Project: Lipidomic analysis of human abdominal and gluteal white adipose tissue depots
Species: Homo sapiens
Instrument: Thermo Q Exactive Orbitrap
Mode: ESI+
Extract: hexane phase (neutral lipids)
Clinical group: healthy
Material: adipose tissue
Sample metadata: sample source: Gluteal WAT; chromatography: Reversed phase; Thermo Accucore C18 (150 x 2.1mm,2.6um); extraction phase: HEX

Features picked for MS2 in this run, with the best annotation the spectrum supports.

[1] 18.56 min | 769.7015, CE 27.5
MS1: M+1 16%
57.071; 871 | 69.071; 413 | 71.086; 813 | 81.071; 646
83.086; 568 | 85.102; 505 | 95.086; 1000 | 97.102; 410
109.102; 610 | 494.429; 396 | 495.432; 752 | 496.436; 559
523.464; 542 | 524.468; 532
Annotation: The ion is C46H93N2O6+. Another ion of the same compound would help confirm this.

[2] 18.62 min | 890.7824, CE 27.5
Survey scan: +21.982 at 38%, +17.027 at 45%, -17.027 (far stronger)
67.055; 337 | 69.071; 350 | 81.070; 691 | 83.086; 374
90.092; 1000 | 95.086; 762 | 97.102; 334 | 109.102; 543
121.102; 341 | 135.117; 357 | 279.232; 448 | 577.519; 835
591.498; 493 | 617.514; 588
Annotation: The ion is C55H104NO7+. Likely class: Glycerolipids.

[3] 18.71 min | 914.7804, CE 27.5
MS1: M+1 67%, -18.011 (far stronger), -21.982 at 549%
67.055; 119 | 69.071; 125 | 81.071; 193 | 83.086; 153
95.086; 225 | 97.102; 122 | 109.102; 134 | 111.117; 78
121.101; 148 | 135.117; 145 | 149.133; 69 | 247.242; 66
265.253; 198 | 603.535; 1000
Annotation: The ion is C55H105NNaO7+. Another ion of the same compound would help confirm this.

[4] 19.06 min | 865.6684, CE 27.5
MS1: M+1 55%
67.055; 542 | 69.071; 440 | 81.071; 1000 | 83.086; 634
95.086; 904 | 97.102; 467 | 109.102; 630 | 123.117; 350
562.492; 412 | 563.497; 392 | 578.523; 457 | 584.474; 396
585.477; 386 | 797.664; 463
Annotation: Best ion formula, uncertain: C53H94KO6+.

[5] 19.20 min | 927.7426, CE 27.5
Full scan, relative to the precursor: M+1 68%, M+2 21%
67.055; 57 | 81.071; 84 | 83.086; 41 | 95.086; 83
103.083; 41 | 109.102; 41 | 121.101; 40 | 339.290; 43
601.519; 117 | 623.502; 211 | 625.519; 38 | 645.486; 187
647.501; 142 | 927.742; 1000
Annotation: Likely formula C59H100O6 ([M+Na]+, ion C59H100NaO6+). Likely class: Glycerolipids.

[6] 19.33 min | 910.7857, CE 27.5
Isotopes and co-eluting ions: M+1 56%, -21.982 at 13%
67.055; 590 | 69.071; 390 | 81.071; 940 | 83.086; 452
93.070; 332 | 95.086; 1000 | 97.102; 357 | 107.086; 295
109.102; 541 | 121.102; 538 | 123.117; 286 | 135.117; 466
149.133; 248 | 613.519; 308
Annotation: Best ion formula, uncertain: C58H104NO6+.

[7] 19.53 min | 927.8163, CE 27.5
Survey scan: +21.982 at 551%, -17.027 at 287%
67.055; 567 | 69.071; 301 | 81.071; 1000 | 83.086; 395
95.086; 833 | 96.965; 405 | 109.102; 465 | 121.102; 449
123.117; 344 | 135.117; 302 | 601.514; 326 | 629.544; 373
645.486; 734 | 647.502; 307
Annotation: The ion is C58H107N2O6+. Another ion of the same compound would help confirm this.

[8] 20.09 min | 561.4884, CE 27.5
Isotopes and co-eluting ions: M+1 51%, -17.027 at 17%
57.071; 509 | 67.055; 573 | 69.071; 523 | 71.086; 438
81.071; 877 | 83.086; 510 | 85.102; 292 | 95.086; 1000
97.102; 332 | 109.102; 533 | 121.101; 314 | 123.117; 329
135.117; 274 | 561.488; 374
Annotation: The ion is C36H65O4+.

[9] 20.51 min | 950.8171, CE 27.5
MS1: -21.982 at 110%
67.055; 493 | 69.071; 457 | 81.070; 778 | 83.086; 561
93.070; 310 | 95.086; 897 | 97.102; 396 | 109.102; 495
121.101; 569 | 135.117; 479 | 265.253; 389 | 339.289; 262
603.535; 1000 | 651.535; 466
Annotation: Best ion formula, uncertain: C61H108NO6+.

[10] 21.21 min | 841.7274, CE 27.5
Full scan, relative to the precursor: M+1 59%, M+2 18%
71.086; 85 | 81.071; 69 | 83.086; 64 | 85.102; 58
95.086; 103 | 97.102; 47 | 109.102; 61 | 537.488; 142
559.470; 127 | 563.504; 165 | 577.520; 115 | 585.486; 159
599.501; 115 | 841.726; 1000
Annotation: Likely formula C52H98O6 ([M+Na]+, ion C52H98NaO6+). Likely class: Glycerolipids.

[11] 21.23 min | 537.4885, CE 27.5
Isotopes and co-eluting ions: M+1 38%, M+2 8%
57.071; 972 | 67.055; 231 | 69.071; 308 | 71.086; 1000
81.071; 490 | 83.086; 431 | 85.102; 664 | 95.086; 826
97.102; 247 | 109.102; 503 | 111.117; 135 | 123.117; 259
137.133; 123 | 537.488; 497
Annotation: The ion is C34H65O4+. Likely class: Glycerolipids.

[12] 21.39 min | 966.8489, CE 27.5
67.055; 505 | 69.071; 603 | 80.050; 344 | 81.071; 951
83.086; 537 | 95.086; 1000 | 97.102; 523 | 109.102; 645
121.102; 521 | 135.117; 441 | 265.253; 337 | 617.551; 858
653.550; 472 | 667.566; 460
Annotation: The ion is C62H112NO6+. Likely class: Glycerolipids.

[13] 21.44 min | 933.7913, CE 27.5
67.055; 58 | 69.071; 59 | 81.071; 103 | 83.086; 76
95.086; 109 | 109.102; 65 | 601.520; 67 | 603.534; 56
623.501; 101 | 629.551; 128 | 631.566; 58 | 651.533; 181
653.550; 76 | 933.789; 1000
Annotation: Best ion formula, uncertain: C59H106NaO6+.

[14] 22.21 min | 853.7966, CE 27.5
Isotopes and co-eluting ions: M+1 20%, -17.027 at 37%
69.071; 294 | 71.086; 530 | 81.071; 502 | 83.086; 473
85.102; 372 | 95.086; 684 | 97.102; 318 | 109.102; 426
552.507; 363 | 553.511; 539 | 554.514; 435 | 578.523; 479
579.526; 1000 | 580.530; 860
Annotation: The ion is C52H105N2O6+. Another ion of the same compound would help confirm this.

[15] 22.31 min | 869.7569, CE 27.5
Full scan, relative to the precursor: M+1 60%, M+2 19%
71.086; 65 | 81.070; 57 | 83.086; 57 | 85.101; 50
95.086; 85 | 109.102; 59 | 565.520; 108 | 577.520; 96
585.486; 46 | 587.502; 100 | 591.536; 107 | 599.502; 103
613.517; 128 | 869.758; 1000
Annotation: Likely formula C54H102O6 ([M+Na]+, ion C54H102NaO6+). Likely class: Glycerolipids.

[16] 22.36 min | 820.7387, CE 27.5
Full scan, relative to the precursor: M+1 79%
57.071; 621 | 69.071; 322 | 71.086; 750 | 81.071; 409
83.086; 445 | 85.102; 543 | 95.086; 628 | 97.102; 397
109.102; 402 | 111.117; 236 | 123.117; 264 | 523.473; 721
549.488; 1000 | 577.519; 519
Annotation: Best ion formula, uncertain: C51H98NO6+.

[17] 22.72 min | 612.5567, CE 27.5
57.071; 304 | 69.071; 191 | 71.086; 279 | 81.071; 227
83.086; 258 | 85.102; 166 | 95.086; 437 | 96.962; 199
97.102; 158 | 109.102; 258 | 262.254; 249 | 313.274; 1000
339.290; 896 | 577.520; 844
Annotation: The ion is C37H74NO5+. Likely class: Glycerolipids.

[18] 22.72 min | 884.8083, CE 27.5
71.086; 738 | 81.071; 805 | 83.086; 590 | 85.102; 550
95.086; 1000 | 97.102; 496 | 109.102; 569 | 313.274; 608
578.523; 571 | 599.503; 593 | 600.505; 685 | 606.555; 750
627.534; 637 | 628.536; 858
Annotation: The ion is C57H106NO5+. Another ion of the same compound would help confirm this.

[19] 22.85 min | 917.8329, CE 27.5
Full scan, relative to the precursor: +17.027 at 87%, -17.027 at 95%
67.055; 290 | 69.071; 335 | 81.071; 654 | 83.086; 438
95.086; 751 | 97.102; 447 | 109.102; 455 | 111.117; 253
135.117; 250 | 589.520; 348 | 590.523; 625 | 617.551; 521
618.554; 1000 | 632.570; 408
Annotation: Best ion formula, uncertain: C57H109N2O6+. Another ion of the same compound would help confirm this.

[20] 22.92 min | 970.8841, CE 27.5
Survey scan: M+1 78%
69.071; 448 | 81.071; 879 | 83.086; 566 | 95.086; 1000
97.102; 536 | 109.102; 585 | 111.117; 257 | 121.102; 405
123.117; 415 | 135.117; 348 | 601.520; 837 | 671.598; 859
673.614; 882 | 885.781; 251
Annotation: The ion is C62H116NO6+. Likely class: Glycerolipids.

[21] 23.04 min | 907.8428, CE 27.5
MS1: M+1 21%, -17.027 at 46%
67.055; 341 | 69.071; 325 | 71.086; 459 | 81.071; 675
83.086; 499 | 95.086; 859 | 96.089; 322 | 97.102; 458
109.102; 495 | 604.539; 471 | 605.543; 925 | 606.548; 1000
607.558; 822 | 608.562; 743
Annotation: The ion is C56H111N2O6+. Another ion of the same compound would help confirm this.

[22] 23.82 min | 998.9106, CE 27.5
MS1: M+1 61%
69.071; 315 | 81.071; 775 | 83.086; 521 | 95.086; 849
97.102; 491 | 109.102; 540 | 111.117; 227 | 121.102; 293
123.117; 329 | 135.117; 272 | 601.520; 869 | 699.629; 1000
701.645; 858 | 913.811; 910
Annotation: The ion is C64H120NO6+. Likely class: Glycerolipids.

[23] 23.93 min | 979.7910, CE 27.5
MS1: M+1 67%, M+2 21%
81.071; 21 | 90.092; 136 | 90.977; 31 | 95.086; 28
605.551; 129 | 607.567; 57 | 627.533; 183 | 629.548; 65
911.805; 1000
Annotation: Unassigned.

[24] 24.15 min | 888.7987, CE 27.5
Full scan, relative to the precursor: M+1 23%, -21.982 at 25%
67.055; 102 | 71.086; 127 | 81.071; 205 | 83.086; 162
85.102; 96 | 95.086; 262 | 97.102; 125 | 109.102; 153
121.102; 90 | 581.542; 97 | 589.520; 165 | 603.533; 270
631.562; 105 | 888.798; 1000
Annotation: Formula only (level 4): ion C56H106NO6+; adduct uncertain.

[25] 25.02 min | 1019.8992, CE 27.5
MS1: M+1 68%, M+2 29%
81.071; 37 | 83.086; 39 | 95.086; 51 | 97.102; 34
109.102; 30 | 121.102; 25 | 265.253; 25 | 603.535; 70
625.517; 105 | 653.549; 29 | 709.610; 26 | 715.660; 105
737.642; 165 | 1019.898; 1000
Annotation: Likely formula C65H120O6 ([M+Na]+, ion C65H120NaO6+). Likely class: Glycerolipids.

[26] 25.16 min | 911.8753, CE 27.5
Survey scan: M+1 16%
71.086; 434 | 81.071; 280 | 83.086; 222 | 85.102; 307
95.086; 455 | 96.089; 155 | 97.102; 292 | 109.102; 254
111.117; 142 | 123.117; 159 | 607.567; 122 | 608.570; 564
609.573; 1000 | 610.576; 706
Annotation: The ion is C56H115N2O6+. Another ion of the same compound would help confirm this.

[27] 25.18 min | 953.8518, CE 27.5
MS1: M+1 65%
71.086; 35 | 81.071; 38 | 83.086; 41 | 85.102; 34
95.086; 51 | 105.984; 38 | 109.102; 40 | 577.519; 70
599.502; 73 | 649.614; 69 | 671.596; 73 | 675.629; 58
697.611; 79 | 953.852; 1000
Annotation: Best ion formula, uncertain: C60H114NaO6+.

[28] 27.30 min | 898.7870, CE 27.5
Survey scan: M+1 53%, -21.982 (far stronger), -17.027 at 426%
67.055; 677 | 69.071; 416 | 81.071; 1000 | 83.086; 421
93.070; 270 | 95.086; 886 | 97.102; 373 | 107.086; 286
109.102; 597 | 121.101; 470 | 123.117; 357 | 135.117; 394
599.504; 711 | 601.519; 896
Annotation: The ion is C57H104NO6+. Likely class: Glycerolipids.

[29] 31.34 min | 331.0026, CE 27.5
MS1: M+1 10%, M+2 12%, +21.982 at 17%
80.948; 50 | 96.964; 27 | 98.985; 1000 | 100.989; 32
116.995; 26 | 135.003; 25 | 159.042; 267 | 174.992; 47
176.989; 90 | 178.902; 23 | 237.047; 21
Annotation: Not annotated.

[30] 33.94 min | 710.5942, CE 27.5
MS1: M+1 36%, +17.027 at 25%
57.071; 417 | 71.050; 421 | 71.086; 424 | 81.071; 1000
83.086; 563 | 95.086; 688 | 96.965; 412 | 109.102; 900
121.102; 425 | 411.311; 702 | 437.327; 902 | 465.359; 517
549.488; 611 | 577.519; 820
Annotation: Best formula C42H79NO7 as [M+H]+; not identified further.
